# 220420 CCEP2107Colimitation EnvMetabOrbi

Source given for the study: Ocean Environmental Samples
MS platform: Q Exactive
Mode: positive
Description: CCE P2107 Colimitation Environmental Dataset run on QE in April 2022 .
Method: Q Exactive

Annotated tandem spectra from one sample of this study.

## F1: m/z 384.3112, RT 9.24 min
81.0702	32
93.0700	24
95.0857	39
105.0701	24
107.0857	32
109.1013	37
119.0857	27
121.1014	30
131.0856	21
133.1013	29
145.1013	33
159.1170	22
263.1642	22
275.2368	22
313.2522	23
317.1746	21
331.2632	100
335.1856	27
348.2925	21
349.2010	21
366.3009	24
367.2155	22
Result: The ion is C22H42NO4+. (p = 1.00).
Peaks:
- 81.0702 C6H9+
- 93.0700 C7H9+
- 95.0857 C7H11+
- 105.0701 C8H9+
- 107.0857 C8H11+
- 109.1013 C8H13+
- 119.0857 C9H11+
- 121.1014 C9H13+
- 131.0856 C10H11+
- 133.1013 C10H13+
- 145.1013 C11H13+
- 159.1170 C12H15+
- 275.2368 C19H31O+
- 313.2522 C22H33O+
- 331.2632 C22H35O2+
- 366.3009 C22H40NO3+

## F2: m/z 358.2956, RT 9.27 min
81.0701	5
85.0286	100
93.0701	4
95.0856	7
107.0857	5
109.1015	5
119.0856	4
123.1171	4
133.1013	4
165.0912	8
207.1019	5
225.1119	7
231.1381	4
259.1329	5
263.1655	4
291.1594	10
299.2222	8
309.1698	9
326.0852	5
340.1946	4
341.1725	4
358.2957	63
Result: Lipid: CAR 13:0 (C20H39NO4, [M+H]+).
Peaks:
- 81.0701 C6H9+
- 85.0286 C4H5O2+
- 93.0701 C7H9+
- 95.0856 C7H11+
- 107.0857 C8H11+
- 109.1015 C8H13+
- 119.0856 C9H11+
- 133.1013 C10H13+
- 165.0912 C10H13O2+
- 299.2222 C17H31O4+
- 358.2957 C20H40NO4+ precursor

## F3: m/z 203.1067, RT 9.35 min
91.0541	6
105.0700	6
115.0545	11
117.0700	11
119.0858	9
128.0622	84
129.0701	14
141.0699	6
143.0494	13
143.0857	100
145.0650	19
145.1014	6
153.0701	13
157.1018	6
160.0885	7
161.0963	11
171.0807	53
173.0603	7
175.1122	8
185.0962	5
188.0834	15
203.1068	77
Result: The ion is C13H15O2+. (p = 1.00).
Peaks:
- 91.0541 C7H7+
- 105.0700 C8H9+
- 115.0545 C9H7+
- 117.0700 C9H9+
- 119.0858 C9H11+
- 128.0622 C10H8+•
- 129.0701 C10H9+
- 141.0699 C11H9+
- 143.0494 C10H7O+
- 143.0857 C11H11+
- 145.0650 C10H9O+
- 145.1014 C11H13+
- 153.0701 C12H9+
- 157.1018 C12H13+
- 161.0963 C11H13O+
- 171.0807 C12H11O+
- 173.0603 C11H9O2+
- 175.1122 C12H15O+
- 185.0962 C13H13O+
- 188.0834 C12H12O2+•
- 203.1068 C13H15O2+ precursor

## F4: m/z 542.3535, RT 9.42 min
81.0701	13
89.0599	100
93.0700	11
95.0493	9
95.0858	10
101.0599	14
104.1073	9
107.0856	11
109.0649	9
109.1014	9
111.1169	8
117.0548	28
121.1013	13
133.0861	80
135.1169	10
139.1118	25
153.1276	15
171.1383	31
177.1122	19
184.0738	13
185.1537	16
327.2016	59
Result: C25H52NO11+; most likely C25H48O11 as [M+NH4]+. No structure assigned. (p = 0.95).
Peaks:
- 81.0701 C6H9+
- 89.0599 C4H9O2+
- 93.0700 C7H9+
- 95.0493 C6H7O+
- 95.0858 C7H11+
- 101.0599 C5H9O2+
- 107.0856 C8H11+
- 109.0649 C7H9O+
- 109.1014 C8H13+
- 111.1169 C8H15+
- 117.0548 C5H9O3+
- 121.1013 C9H13+
- 133.0861 C6H13O3+
- 135.1169 C10H15+
- 139.1118 C9H15O+
- 153.1276 C10H17O+
- 171.1383 C10H19O2+
- 177.1122 C8H17O4+
- 184.0738 C9H12O4+•
- 185.1537 C11H21O2+
- 327.2016 C14H31O8+

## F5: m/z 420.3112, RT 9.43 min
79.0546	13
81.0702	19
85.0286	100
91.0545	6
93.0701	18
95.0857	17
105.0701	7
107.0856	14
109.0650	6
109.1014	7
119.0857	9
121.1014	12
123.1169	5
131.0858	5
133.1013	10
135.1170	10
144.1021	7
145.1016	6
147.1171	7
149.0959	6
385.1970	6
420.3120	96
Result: The ion is C25H42NO4+. (p = 1.00).
Peaks:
- 79.0546 C6H7+
- 81.0702 C6H9+
- 85.0286 C4H5O2+
- 91.0545 C7H7+
- 93.0701 C7H9+
- 95.0857 C7H11+
- 105.0701 C8H9+
- 107.0856 C8H11+
- 109.0650 C7H9O+
- 109.1014 C8H13+
- 119.0857 C9H11+
- 121.1014 C9H13+
- 123.1169 C9H15+
- 131.0858 C10H11+
- 133.1013 C10H13+
- 135.1170 C10H15+
- 144.1021 C7H14NO2+
- 145.1016 C11H13+
- 147.1171 C11H15+
- 149.0959 C10H13O+
- 420.3120 C25H42NO4+ precursor

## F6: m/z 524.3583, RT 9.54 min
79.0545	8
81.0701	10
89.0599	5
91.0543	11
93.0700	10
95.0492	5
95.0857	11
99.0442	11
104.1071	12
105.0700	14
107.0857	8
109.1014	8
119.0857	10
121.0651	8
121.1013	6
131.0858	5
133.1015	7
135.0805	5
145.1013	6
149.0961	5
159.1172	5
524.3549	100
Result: No confident match or formula.

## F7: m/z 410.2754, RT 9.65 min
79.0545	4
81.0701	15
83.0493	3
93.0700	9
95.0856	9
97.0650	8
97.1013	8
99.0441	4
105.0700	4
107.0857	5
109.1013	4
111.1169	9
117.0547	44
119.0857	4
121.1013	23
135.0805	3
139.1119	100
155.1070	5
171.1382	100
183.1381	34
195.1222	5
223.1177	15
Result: C19H40NO8+; most likely C19H36O8 as [M+NH4]+. No structure assigned. (p = 0.98).
Peaks:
- 79.0545 C6H7+
- 81.0701 C6H9+
- 93.0700 C7H9+
- 95.0856 C7H11+
- 97.0650 C6H9O+
- 97.1013 C7H13+
- 107.0857 C8H11+
- 111.1169 C8H15+
- 117.0547 C5H9O3+
- 121.1013 C9H13+
- 139.1119 C9H15O+
- 155.1070 C9H15O2+
- 171.1382 C10H19O2+
- 183.1381 C11H19O2+
- 195.1222 C8H19O5+
- 223.1177 C9H19O6+

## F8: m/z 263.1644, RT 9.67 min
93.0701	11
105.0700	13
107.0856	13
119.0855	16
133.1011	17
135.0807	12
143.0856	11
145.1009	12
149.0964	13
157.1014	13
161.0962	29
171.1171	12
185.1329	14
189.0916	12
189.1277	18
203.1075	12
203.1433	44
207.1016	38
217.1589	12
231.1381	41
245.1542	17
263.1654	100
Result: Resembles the [M+H-H2O]+ spectrum of Walleminone (C=C1CC(O)C(O)C(C)C(=O)CC2C1CC2(C)C, m/z 235.1693); the precursor differs by +CO. Ion formula C16H23O3+. The link is tentative.
Peaks:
- 93.0701 C7H9+
- 105.0700 C8H9+
- 107.0856 C8H11+
- 119.0855 C9H11+
- 133.1011 C10H13+
- 135.0807 C9H11O+
- 143.0856 C11H11+
- 145.1009 C11H13+
- 149.0964 C10H13O+
- 157.1014 C12H13+
- 161.0962 C11H13O+
- 171.1171 C13H15+
- 189.0916 C12H13O2+
- 189.1277 C13H17O+
- 203.1075 C13H15O2+
- 203.1433 C14H19O+
- 207.1016 C12H15O3+
- 217.1589 C15H21O+
- 245.1542 C16H21O2+
- 263.1654 C16H23O3+ precursor

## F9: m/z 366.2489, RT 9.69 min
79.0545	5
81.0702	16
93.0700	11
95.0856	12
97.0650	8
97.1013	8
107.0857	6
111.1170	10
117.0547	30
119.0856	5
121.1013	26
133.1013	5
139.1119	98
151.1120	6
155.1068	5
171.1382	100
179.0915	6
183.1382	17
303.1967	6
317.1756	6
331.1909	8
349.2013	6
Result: C17H36NO7+; most likely C17H32O7 as [M+NH4]+. No structure assigned. (p = 0.99).
Peaks:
- 79.0545 C6H7+
- 81.0702 C6H9+
- 93.0700 C7H9+
- 95.0856 C7H11+
- 97.0650 C6H9O+
- 97.1013 C7H13+
- 107.0857 C8H11+
- 111.1170 C8H15+
- 117.0547 C5H9O3+
- 119.0856 C9H11+
- 121.1013 C9H13+
- 133.1013 C10H13+
- 139.1119 C9H15O+
- 151.1120 C10H15O+
- 155.1068 C9H15O2+
- 171.1382 C10H19O2+
- 179.0915 C7H15O5+
- 183.1382 C11H19O2+

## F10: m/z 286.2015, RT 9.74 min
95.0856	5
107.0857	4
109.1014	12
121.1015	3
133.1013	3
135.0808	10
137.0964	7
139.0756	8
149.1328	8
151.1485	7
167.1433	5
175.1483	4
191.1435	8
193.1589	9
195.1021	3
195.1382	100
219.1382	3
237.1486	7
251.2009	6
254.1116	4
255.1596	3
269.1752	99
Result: The ion is C15H28NO4+. (p = 1.00).
Peaks:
- 95.0856 C7H11+
- 109.1014 C8H13+
- 135.0808 C9H11O+
- 137.0964 C9H13O+
- 139.0756 C8H11O2+
- 149.1328 C11H17+
- 151.1485 C11H19+
- 167.1433 C11H19O+
- 191.1435 C13H19O+
- 193.1589 C13H21O+
- 195.1382 C12H19O2+
- 237.1486 C14H21O3+
- 269.1752 C15H25O4+

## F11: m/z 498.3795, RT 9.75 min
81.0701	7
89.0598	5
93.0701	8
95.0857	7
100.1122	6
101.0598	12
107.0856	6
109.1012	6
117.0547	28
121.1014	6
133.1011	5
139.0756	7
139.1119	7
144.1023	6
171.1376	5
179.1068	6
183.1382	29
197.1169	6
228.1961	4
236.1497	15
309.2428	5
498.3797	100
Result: Lipid: LDGTS 18:2 (C28H51NO6, [M+H]+).
Peaks:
- 81.0701 C6H9+
- 93.0701 C7H9+
- 95.0857 C7H11+
- 100.1122 C6H14N+
- 101.0598 C5H9O2+
- 107.0856 C8H11+
- 109.1012 C8H13+
- 117.0547 C5H9O3+
- 121.1014 C9H13+
- 133.1011 C10H13+
- 139.0756 C8H11O2+
- 139.1119 C9H15O+
- 144.1023 C7H14NO2+
- 171.1376 C10H19O2+
- 179.1068 C11H15O2+
- 183.1382 C11H19O2+
- 197.1169 C11H17O3+
- 228.1961 C13H26NO2+
- 236.1497 C10H22NO5+
- 309.2428 C19H33O3+
- 498.3797 C28H52NO6+ precursor

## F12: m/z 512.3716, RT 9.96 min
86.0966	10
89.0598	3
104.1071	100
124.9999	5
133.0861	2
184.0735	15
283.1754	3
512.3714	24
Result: The ion is C25H55NO7P+. (p = 0.94).
Peaks:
- 86.0966 C5H12N+
- 104.1071 C5H14NO+
- 124.9999 C2H6O4P+
- 184.0735 C5H15NO4P+
- 512.3714 C25H55NO7P+ precursor

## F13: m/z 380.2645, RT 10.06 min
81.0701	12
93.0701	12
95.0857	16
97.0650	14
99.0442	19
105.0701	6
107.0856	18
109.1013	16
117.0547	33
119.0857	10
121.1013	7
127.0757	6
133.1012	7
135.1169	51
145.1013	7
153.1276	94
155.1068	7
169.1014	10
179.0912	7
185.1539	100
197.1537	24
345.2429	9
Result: C18H38NO7+; most likely C18H34O7 as [M+NH4]+. No structure assigned. (p = 0.98).
Peaks:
- 81.0701 C6H9+
- 93.0701 C7H9+
- 95.0857 C7H11+
- 97.0650 C6H9O+
- 99.0442 C5H7O2+
- 105.0701 C8H9+
- 107.0856 C8H11+
- 109.1013 C8H13+
- 117.0547 C5H9O3+
- 119.0857 C9H11+
- 121.1013 C9H13+
- 127.0757 C7H11O2+
- 133.1012 C10H13+
- 135.1169 C10H15+
- 145.1013 C11H13+
- 153.1276 C10H17O+
- 155.1068 C9H15O2+
- 169.1014 C13H13+
- 179.0912 C7H15O5+
- 185.1539 C11H21O2+
- 197.1537 C12H21O2+

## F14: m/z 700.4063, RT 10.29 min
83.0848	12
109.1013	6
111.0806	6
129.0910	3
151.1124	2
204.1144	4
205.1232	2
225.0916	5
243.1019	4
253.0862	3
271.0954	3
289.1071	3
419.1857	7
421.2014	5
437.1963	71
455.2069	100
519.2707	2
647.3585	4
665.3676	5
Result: C39H58NO10+; most likely C39H54O10 as [M+NH4]+. No structure assigned. (p = 0.91).
Peaks:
- 83.0848 C6H11+
- 109.1013 C8H13+
- 111.0806 C7H11O+
- 225.0916 C15H13O2+
- 421.2014 C26H29O5+
- 437.1963 C26H29O6+
- 455.2069 C26H31O7+
- 647.3585 C39H51O8+
- 665.3676 C39H53O9+

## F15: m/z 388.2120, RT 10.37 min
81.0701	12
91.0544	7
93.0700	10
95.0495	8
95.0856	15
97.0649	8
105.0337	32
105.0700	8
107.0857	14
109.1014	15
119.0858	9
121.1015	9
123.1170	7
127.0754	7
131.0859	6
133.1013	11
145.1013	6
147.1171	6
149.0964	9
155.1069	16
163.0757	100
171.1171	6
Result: The ion is C22H30NO5+. (p = 0.93).
Peaks:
- 81.0701 C6H9+
- 91.0544 C7H7+
- 93.0700 C7H9+
- 95.0495 C6H7O+
- 95.0856 C7H11+
- 97.0649 C6H9O+
- 105.0337 C7H5O+
- 105.0700 C8H9+
- 107.0857 C8H11+
- 109.1014 C8H13+
- 119.0858 C9H11+
- 121.1015 C9H13+
- 123.1170 C9H15+
- 127.0754 C7H11O2+
- 131.0859 C10H11+
- 133.1013 C10H13+
- 145.1013 C11H13+
- 147.1171 C11H15+
- 149.0964 C10H13O+
- 155.1069 C9H15O2+
- 163.0757 C10H11O2+
- 171.1171 C13H15+

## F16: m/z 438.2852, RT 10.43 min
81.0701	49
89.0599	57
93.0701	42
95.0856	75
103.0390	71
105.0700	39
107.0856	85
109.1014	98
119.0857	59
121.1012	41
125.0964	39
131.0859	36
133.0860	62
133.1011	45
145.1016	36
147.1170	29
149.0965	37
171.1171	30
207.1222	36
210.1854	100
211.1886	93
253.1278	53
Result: The ion is C24H40NO6+. (p = 1.00).
Peaks:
- 81.0701 C6H9+
- 93.0701 C7H9+
- 95.0856 C7H11+
- 103.0390 C4H7O3+
- 105.0700 C8H9+
- 107.0856 C8H11+
- 109.1014 C8H13+
- 119.0857 C9H11+
- 121.1012 C9H13+
- 125.0964 C8H13O+
- 131.0859 C10H11+
- 133.1011 C10H13+
- 145.1016 C11H13+
- 147.1170 C11H15+
- 149.0965 C10H13O+
- 171.1171 C13H15+
- 207.1222 C9H19O5+
- 210.1854 C13H24NO+

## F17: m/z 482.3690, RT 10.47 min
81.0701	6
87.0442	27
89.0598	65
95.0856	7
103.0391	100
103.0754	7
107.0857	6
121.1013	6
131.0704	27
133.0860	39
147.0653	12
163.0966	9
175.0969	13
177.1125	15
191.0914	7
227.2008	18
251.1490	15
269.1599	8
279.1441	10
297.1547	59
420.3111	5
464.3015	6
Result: C24H52NO8+; most likely C24H48O8 as [M+NH4]+. No structure assigned. (p = 0.97).
Peaks:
- 81.0701 C6H9+
- 87.0442 C4H7O2+
- 89.0598 C4H9O2+
- 95.0856 C7H11+
- 103.0391 C4H7O3+
- 103.0754 C5H11O2+
- 107.0857 C8H11+
- 121.1013 C9H13+
- 131.0704 C6H11O3+
- 133.0860 C6H13O3+
- 147.0653 C6H11O4+
- 163.0966 C7H15O4+
- 175.0969 C8H15O4+
- 177.1125 C8H17O4+
- 191.0914 C8H15O5+
- 227.2008 C14H27O2+
- 251.1490 C11H23O6+
- 269.1599 C11H25O7+
- 297.1547 C12H25O8+

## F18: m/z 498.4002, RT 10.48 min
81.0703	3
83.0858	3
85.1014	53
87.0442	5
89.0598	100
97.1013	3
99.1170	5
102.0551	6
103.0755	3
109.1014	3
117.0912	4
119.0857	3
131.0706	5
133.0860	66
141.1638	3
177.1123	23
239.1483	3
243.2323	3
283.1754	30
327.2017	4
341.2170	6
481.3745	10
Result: C25H56NO8+; most likely C25H52O8 as [M+NH4]+. No structure assigned. (p = 0.96).
Structure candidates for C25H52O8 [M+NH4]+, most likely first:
- CCCCCCCCCCCOCCOCCOCCOCCOCCOCCOCCO 0.37
- other 0.63
Peaks:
- 85.1014 C6H13+
- 87.0442 C4H7O2+
- 89.0598 C4H9O2+
- 99.1170 C7H15+
- 131.0706 C6H11O3+
- 133.0860 C6H13O3+
- 177.1123 C8H17O4+
- 283.1754 C12H27O7+
- 341.2170 C15H33O8+
- 481.3745 C25H53O8+

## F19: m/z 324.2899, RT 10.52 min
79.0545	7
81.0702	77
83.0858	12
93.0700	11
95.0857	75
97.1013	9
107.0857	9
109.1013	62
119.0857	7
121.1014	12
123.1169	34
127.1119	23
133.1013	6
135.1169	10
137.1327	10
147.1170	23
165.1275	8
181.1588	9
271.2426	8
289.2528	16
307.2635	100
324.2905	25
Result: The ion is C20H38NO2+. (p = 1.00).
Peaks:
- 79.0545 C6H7+
- 81.0702 C6H9+
- 83.0858 C6H11+
- 93.0700 C7H9+
- 95.0857 C7H11+
- 97.1013 C7H13+
- 107.0857 C8H11+
- 109.1013 C8H13+
- 119.0857 C9H11+
- 121.1014 C9H13+
- 123.1169 C9H15+
- 127.1119 C8H15O+
- 133.1013 C10H13+
- 135.1169 C10H15+
- 137.1327 C10H17+
- 147.1170 C11H15+
- 165.1275 C11H17O+
- 181.1588 C12H21O+
- 271.2426 C20H31+
- 289.2528 C20H33O+
- 307.2635 C20H35O2+
- 324.2905 C20H38NO2+ precursor

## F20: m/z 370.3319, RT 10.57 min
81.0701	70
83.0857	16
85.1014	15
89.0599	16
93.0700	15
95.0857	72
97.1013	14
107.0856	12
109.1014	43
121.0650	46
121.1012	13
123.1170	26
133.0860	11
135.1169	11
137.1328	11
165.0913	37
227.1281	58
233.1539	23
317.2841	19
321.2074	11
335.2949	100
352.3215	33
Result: The ion is C22H44NO3+. (p = 0.99).
Peaks:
- 81.0701 C6H9+
- 83.0857 C6H11+
- 85.1014 C6H13+
- 93.0700 C7H9+
- 95.0857 C7H11+
- 97.1013 C7H13+
- 107.0856 C8H11+
- 109.1014 C8H13+
- 121.0650 C8H9O+
- 121.1012 C9H13+
- 123.1170 C9H15+
- 135.1169 C10H15+
- 137.1328 C10H17+
- 165.0913 C10H13O2+
- 317.2841 C22H37O+
- 335.2949 C22H39O2+
- 352.3215 C22H42NO2+

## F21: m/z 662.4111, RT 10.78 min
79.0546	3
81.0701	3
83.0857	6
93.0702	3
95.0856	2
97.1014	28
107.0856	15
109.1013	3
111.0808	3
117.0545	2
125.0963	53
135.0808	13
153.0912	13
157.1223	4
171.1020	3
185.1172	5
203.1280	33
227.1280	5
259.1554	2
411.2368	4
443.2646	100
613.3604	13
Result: C33H60NO12+; most likely C33H56O12 as [M+NH4]+. No structure assigned. (p = 1.00).
Structure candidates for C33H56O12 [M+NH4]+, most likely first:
- COC(=O)CCCCCCCC(=O)OCC(COC(=O)CCCCCCCC(=O)OC)OC(=O)CCCCCCCC(=O)OC (in silico) 0.17
- other 0.83
Peaks:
- 83.0857 C6H11+
- 97.1014 C7H13+
- 107.0856 C8H11+
- 125.0963 C8H13O+
- 135.0808 C9H11O+
- 153.0912 C9H13O2+
- 157.1223 C9H17O2+
- 185.1172 C10H17O3+
- 203.1280 C10H19O4+
- 227.1280 C12H19O4+
- 443.2646 C23H39O8+
- 613.3604 C32H53O11+

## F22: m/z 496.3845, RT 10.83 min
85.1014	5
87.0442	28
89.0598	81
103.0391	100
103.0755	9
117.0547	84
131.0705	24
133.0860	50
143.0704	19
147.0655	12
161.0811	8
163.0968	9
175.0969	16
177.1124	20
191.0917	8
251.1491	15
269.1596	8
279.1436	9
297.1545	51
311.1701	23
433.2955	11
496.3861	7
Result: C25H54NO8+; most likely C25H50O8 as [M+NH4]+. No structure assigned. Likely class: Carboxylic acids and derivatives. (p = 0.90).
Peaks:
- 85.1014 C6H13+
- 87.0442 C4H7O2+
- 89.0598 C4H9O2+
- 103.0391 C4H7O3+
- 103.0755 C5H11O2+
- 117.0547 C5H9O3+
- 131.0705 C6H11O3+
- 133.0860 C6H13O3+
- 143.0704 C7H11O3+
- 147.0655 C6H11O4+
- 161.0811 C7H13O4+
- 163.0968 C7H15O4+
- 175.0969 C8H15O4+
- 177.1124 C8H17O4+
- 191.0917 C8H15O5+
- 251.1491 C11H23O6+
- 269.1596 C11H25O7+
- 297.1545 C12H25O8+
- 311.1701 C13H27O8+
- 496.3861 C25H54NO8+ precursor

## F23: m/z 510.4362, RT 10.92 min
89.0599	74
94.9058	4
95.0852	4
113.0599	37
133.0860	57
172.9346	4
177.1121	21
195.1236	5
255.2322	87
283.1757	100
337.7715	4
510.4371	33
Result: C27H60NO7+; most likely C27H56O7 as [M+NH4]+. No structure assigned. (p = 0.97).
Structure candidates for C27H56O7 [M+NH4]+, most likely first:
- CCCCCCCCCCCCCCCOCCOCCOCCOCCOCCOCCO 0.46
- other 0.54
Peaks:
- 113.0599 C6H9O2+
- 195.1236 C8H19O5+
- 255.2322 C16H31O2+
- 283.1757 C12H27O7+
- 510.4371 C27H60NO7+ precursor

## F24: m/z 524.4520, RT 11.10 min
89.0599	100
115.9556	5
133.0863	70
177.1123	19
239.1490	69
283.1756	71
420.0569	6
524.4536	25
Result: C28H62NO7+; most likely C28H58O7 as [M+NH4]+. No structure assigned. (p = 0.93).
Structure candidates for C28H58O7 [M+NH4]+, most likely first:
- CCCCCCCCCCCCCCCCOCCOCCOCCOCCOCCOCCO 0.45
- CCCCCCCCCCCCCCC(C)OCCOCCOCCOCCOCCOCCO (in silico) 0.04
- other 0.51
Peaks:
- 239.1490 C10H23O6+
- 283.1756 C12H27O7+
- 524.4536 C28H62NO7+ precursor
